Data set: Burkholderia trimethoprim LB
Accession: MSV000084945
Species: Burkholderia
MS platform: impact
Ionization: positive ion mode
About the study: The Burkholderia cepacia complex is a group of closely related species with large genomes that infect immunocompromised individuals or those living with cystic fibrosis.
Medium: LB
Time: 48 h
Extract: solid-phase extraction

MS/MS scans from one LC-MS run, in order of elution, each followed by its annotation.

{"Spectrum": "F1", "Pepmass": 256.1695, "RtSeconds": 619, "PrecursorCharge": "1+", "masses": [144.081, 172.074, 173.083, 174.088, 184.075, 185.081, 186.091, 187.097, 198.090, 199.098, 212.109, 240.175, 256.169], "heights": [12, 4, 78, 10, 16, 4, 7, 3, 12, 4, 4, 4, 100], "ion": ["C10H10N+", "C11H10NO+ loss of C6H12", "C11H11NO+•", "", "C12H10NO+ loss of C5H12", "", "C12H12NO+ loss of C5H10", "", "C13H12NO+ loss of C4H10", "", "", "", "C17H22NO+ precursor"]}
-> Composition C17H22NO+; not identified further. Likely class: Quinolines and derivatives. Confidence 1.00.

{"Spectrum": "F2", "Pepmass": 256.1694, "RtSeconds": 631, "PrecursorCharge": "1+", "masses": [144.081, 172.075, 173.083, 174.087, 184.075, 186.091, 198.090, 256.169], "heights": [10, 4, 68, 5, 13, 7, 13, 100], "ion": ["C10H10N+", "C11H10NO+ loss of C6H12", "C11H11NO+•", "", "C12H10NO+ loss of C5H12", "C12H12NO+ loss of C5H10", "C13H12NO+ loss of C4H10", "C17H22NO+ precursor"]}
-> Putatively 2-(2-Heptenyl)-3-methyl-4-quinolinol (C17H21NO, [M+H]+): CCCCC=CCc1[nH]c2ccccc2c(=O)c1C

{"Spectrum": "F3", "Pepmass": 256.1698, "RtSeconds": 633, "PrecursorCharge": "1+", "masses": [144.079, 172.075, 173.083, 174.089, 184.075, 186.091, 198.092, 256.169], "heights": [8, 4, 48, 8, 11, 6, 9, 100], "ion": ["C10H10N+", "C11H10NO+ loss of C6H12", "C11H11NO+•", "", "C12H10NO+ loss of C5H12", "C12H12NO+ loss of C5H10", "C13H12NO+ loss of C4H10", "C17H22NO+ precursor"]}
-> 2-(2-Heptenyl)-3-methyl-4-quinolinol, C17H21NO, [M+H]+, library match (level 2). SMILES CCCCC=CCc1[nH]c2ccccc2c(=O)c1C

{"Spectrum": "F4", "Pepmass": 256.1693, "RtSeconds": 634, "PrecursorCharge": "1+", "masses": [144.080, 172.076, 173.083, 174.087, 184.076, 186.091, 198.092, 256.169], "heights": [7, 4, 43, 7, 12, 7, 8, 100], "ion": ["C10H10N+", "C11H10NO+ loss of C6H12", "C11H11NO+•", "", "C12H10NO+ loss of C5H12", "C12H12NO+ loss of C5H10", "C13H12NO+ loss of C4H10", "C17H22NO+ precursor"]}
-> C17H21NO, seen as [M+H]+. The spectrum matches 2-(2-Heptenyl)-3-methyl-4-quinolinol, CCCCC=CCc1[nH]c2ccccc2c(=O)c1C (MSI level 2).

{"Spectrum": "F5", "Pepmass": 272.2015, "RtSeconds": 644, "PrecursorCharge": "1+", "masses": [150.055, 173.084, 174.087, 186.091, 272.201], "heights": [29, 42, 4, 8, 100], "ion": ["", "C11H11NO+•", "", "C12H12NO+ loss of C6H14", "C18H26NO+ precursor"]}
-> C18H26NO+; most likely C18H25NO as [M+H]+. No structure assigned. Likely class: Quinolines and derivatives. Confidence 0.99.
Possible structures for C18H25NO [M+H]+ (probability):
- 3-methyl-2-octyl-1H-quinolin-4-one, CCCCCCCCc1[nH]c2ccccc2c(=O)c1C: 0.19
- 1-methyl-2-octylquinolin-4-one, CCCCCCCCc1cc(=O)c2ccccc2n1C: 0.16
- 3-methyl-2-(3-methylheptyl)-1H-quinolin-4-one, CCCCC(C)CCc1[nH]c2ccccc2c(=O)c1C: 0.03
- none of these: 0.62

{"Spectrum": "F6", "Pepmass": 256.1696, "RtSeconds": 644, "PrecursorCharge": "1+", "masses": [143.073, 144.080, 156.081, 170.096, 173.083, 174.089, 184.076, 186.090, 198.091, 212.143, 256.169], "heights": [15, 22, 13, 4, 62, 7, 14, 7, 12, 9, 100], "ion": ["", "C10H10N+", "", "", "C11H11NO+•", "", "C12H10NO+ loss of C5H12", "C12H12NO+ loss of C5H10", "C13H12NO+ loss of C4H10", "", "C17H22NO+ precursor"]}
-> [M+H]+ of C17H21NO. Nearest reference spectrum 2-(2-Heptenyl)-3-methyl-4-quinolinol, CCCCC=CCc1[nH]c2ccccc2c(=O)c1C; the fit is partial, so an isomer is as likely.

{"Spectrum": "F7", "Pepmass": 256.1696, "RtSeconds": 646, "PrecursorCharge": "1+", "masses": [143.073, 144.081, 156.081, 170.096, 172.076, 173.084, 174.087, 184.076, 186.091, 198.093, 199.095, 212.144, 256.169], "heights": [17, 23, 19, 8, 5, 76, 11, 16, 7, 12, 5, 8, 100], "ion": ["", "C10H10N+", "", "", "C11H10NO+ loss of C6H12", "C11H11NO+•", "", "C12H10NO+ loss of C5H12", "C12H12NO+ loss of C5H10", "", "", "", "C17H22NO+ precursor"]}
-> Level 3: C17H21NO | [M+H]+ | 2-(2-Heptenyl)-3-methyl-4-quinolinol or isomer | CCCCC=CCc1[nH]c2ccccc2c(=O)c1C

{"Spectrum": "F8", "Pepmass": 256.1694, "RtSeconds": 648, "PrecursorCharge": "1+", "masses": [144.082, 156.080, 172.075, 173.083, 174.088, 184.076, 186.090, 198.092, 212.107, 256.170], "heights": [15, 5, 5, 69, 8, 15, 8, 13, 5, 100], "ion": ["", "C11H10N+", "C11H10NO+ loss of C6H12", "C11H11NO+•", "", "C12H10NO+ loss of C5H12", "C12H12NO+ loss of C5H10", "C13H12NO+ loss of C4H10", "C14H14NO+ loss of C3H8", "C17H22NO+ precursor"]}
-> Composition C17H22NO+; not identified further. Likely class: Quinolines and derivatives. Confidence 1.00.
